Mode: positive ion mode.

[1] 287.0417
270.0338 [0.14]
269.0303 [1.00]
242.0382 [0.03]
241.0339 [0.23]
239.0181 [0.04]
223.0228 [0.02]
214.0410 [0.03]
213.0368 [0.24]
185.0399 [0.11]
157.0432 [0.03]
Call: Formula only (level 4): C8H10F3N2O4P, [M+H]+. Elutes at 3.3 min.
Peaks:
  269.0303 = C8H9F3N2O3P+ loss of H2O

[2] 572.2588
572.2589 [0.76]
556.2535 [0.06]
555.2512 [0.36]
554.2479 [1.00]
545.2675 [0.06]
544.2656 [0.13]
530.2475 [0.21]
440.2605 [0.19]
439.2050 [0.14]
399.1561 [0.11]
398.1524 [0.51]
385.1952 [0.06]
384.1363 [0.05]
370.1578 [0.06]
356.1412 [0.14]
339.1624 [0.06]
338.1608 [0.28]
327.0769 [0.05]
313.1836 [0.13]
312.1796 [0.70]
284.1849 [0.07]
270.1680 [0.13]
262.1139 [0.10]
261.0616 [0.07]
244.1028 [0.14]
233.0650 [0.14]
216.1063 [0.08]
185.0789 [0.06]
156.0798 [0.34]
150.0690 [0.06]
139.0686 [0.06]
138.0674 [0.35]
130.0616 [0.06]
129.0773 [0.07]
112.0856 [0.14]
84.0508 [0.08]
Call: Best formula C28H32F3N7O3 as [M+H]+; not identified further. Elutes at 4.1 min.
Peaks:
  129.0773 = C4H9N4O+
  130.0616 = C4H8N3O2+
  138.0674 = C3H9FN3O2+
  233.0650 = C8H8F3N4O+
  262.1139 = C14H14F2N3+
  284.1849 = C8H23FN7O3+
  384.1363 = C18H16F2N7O+
  398.1524 = C19H18F2N7O+
  440.2605 = C25H32F2N5+
  530.2475 = C26H31F3N7O2+ loss of C2H2O
  544.2656 = C27H33F3N7O2+ loss of CO
  554.2479 = C28H31F3N7O2+ loss of H2O
  572.2589 = C28H33F3N7O3+ precursor

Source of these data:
Species: Connopus acervatus
Instrument: impact HD
This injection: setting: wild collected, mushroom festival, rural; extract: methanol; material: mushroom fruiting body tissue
Data set: Mount Pisgah Mushrooms 2019 Samples
